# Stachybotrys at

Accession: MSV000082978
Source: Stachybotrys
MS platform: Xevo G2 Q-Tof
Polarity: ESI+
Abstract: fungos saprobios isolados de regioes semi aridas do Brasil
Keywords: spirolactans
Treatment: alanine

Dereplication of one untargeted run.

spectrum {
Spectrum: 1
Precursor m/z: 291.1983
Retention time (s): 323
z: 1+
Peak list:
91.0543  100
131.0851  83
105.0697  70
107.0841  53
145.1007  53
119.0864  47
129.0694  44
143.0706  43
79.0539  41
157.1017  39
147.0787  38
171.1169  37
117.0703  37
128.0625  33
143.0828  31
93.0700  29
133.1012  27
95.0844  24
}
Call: The ion is C18H27O3+.
Peak formulas, by exact mass: 171.1169: C13H15+; 157.1017: C12H13+; 145.1007: C11H13+; 143.0706: C7H11O3+; 133.1012: C10H13+; 131.0851: C10H11+; 129.0694: C10H9+; 128.0625: C10H8+•; 119.0864: C9H11+; 117.0703: C9H9+; 105.0697: C8H9+; 95.0844: C7H11+; 93.0700: C7H9+; 91.0543: C7H7+; 79.0539: C6H7+

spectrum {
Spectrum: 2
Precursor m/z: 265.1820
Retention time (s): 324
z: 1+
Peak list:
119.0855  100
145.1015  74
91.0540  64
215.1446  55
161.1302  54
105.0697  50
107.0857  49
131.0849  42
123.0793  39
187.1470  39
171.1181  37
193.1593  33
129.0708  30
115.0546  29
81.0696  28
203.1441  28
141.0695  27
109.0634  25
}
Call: The ion is C16H25O3+.
Peak formulas, by exact mass: 193.1593: C13H21O+; 187.1470: C14H19+; 145.1015: C11H13+; 141.0695: C11H9+; 131.0849: C10H11+; 123.0793: C8H11O+; 119.0855: C9H11+; 115.0546: C9H7+; 107.0857: C8H11+; 105.0697: C8H9+; 91.0540: C7H7+; 81.0696: C6H9+

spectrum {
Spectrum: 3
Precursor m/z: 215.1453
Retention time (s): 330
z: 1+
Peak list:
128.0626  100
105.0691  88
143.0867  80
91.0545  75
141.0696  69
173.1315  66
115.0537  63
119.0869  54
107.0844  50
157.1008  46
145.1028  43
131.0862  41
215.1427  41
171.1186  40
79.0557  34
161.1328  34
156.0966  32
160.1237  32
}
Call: The ion is C15H19O+.
Peak formulas, by exact mass: 215.1427: C15H19O+ (precursor); 173.1315: C13H17+; 161.1328: C12H17+; 160.1237: C12H16+•; 157.1008: C12H13+; 141.0696: C11H9+; 131.0862: C10H11+; 128.0626: C10H8+•; 115.0537: C9H7+; 107.0844: C8H11+; 105.0691: C8H9+; 91.0545: C7H7+

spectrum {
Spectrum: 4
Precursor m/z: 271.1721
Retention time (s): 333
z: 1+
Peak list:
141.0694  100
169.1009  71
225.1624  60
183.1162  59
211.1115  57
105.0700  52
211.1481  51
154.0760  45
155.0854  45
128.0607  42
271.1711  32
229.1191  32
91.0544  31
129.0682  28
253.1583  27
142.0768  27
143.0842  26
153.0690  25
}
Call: Best ion formula, uncertain: C18H23O2+.
Peak formulas, by exact mass: 271.1711: C18H23O2+ (precursor); 253.1583: C18H21O+; 225.1624: C17H21+; 211.1481: C16H19+; 211.1115: C15H15O+; 183.1162: C14H15+; 169.1009: C13H13+; 155.0854: C12H11+; 153.0690: C12H9+; 143.0842: C11H11+; 142.0768: C11H10+•; 141.0694: C11H9+; 128.0607: C10H8+•; 105.0700: C8H9+; 91.0544: C7H7+

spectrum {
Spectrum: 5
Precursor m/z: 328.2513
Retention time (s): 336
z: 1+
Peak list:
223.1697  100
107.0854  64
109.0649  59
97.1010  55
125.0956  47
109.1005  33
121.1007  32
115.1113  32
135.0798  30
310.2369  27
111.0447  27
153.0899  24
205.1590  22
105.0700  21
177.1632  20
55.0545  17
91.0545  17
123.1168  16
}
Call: The ion is C18H34NO4+.
Peak formulas, by exact mass: 310.2369: C18H32NO3+; 223.1697: C14H23O2+; 177.1632: C13H21+; 153.0899: C9H13O2+; 135.0798: C9H11O+; 125.0956: C8H13O+; 123.1168: C9H15+; 121.1007: C9H13+; 115.1113: C7H15O+; 111.0447: C6H7O2+; 109.1005: C8H13+; 109.0649: C7H9O+; 107.0854: C8H11+; 105.0700: C8H9+; 97.1010: C7H13+; 91.0545: C7H7+; 55.0545: C4H7+
